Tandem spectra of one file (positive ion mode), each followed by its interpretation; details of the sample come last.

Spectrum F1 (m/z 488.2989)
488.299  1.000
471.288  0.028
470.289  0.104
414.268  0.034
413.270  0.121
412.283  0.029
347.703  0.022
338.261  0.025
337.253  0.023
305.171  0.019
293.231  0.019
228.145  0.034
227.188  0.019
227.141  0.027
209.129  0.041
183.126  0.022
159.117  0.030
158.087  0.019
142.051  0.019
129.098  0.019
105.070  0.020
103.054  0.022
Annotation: [M+Na]+ of C26H43NO6: glycocholic acid, CC(CCC(=O)NCC(=O)O)C1CCC2C3C(O)CC4CC(O)CCC4(C)C3CC(O)C12C, or an isomer much like it. Confidence 0.95. Retention 5.0 min.
Structure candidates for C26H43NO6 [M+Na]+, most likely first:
45% glycocholic acid, CC(CCC(=O)NCC(=O)O)C1CCC2C3C(O)CC4CC(O)CCC4(C)C3CC(O)C12C
7% CC(CCC(=O)NCC(=O)O)C1CCC2C3(O)CCC4CC(O)CCC4(C)C3CC(O)C12C
4% CC(CCC(=O)NCC(=O)O)C1CCC2C3CC(O)C4CC(O)CCC4(C)C3CC(O)C12C
44% other
Peak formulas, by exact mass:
m/z 103.054 C8H7+
m/z 105.070 C8H9+
m/z 159.117 C12H15+
m/z 227.141 C14H20NaO+
m/z 293.231 C15H33O5+
m/z 305.171 C16H26NaO4+
m/z 337.253 C24H33O+
m/z 338.261 C24H34O+•
m/z 413.270 C26H37O4+
m/z 470.289 C26H41NNaO5+
m/z 488.299 precursor

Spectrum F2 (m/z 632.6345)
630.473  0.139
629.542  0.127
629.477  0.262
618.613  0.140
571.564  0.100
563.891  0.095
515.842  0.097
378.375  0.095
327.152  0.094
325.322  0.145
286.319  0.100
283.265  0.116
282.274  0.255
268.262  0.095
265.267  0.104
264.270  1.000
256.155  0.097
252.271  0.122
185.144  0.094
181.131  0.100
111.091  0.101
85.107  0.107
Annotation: ceramide; Cer 18:1;O2/24:0; C42H83NO3; [M+H-H2O]+. Double-bond positions are not determined. Retention 11.9 min.
Peak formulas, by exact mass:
m/z 264.270 C18H34N+
m/z 268.262 C17H34NO+

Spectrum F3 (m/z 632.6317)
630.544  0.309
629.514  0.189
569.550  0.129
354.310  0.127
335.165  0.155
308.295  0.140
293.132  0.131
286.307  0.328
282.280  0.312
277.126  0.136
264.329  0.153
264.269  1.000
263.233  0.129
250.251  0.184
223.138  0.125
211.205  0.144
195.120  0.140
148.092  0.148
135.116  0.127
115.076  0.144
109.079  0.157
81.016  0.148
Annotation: [M+H-H2O]+ of Cer 18:1;O2/24:0, C42H83NO3 (rule-based lipid annotation). Retention 12.0 min.
Peak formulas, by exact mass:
m/z 115.076 C6H11O2+
m/z 135.116 C10H15+
m/z 211.205 C14H27O+
m/z 250.251 C17H32N+
m/z 264.269 C18H34N+
m/z 282.280 C18H36NO+
m/z 308.295 C20H38NO+

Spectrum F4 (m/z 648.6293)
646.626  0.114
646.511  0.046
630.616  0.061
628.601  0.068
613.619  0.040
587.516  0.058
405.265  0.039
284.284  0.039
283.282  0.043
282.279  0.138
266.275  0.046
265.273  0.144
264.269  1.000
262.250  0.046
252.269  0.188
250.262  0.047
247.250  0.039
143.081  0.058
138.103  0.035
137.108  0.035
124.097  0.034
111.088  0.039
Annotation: [M+H]+ of Cer 18:1;O2/24:1, C42H81NO3 (rule-based lipid annotation). Retention 12.9 min.
Peak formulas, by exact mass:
m/z 252.269 C17H34N+
m/z 264.269 C18H34N+
m/z 282.279 C18H36NO+
m/z 630.616 C42H80NO2+

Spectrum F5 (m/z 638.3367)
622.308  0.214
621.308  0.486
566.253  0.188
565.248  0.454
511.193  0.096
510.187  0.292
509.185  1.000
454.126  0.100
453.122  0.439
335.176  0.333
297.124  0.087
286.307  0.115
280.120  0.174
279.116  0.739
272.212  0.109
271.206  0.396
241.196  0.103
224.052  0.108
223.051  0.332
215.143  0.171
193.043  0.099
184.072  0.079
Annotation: Ion formula C33H54NO7P2+; adduct and structure open. Confidence 0.90. Retention 9.8 min.
Peak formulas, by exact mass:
m/z 215.143 C15H19O+
m/z 223.051 C11H12O3P+
m/z 241.196 C18H25+
m/z 271.206 C19H27O+
m/z 297.124 C15H22O4P+
m/z 453.122 C21H27O7P2+
m/z 509.185 C25H35O7P2+
m/z 565.248 C29H43O7P2+
m/z 621.308 C33H51O7P2+
m/z 622.308 C32H50NO7P2+

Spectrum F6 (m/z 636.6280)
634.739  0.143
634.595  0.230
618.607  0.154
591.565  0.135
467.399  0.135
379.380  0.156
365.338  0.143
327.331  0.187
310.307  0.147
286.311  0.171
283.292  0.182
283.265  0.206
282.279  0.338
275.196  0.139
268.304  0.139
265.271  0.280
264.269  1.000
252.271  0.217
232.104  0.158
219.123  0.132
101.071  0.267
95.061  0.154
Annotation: ceramide; Cer 18:1;O2/23:0; C41H81NO3; [M+H]+. Retention 11.0 min.
Peak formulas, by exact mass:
m/z 264.269 C18H34N+
m/z 282.279 C18H36NO+
m/z 286.311 C18H40NO+

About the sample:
Organism listed for the study: Pseudomonas aeruginosa group
Acquired on: maXis
Study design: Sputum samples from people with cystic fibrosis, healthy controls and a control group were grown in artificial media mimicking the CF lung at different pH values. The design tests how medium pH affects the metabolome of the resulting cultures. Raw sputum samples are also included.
Sample metadata: material: sputum culture in artificial CF medium; setting: pH 7
Title: WinCF pH Experiments
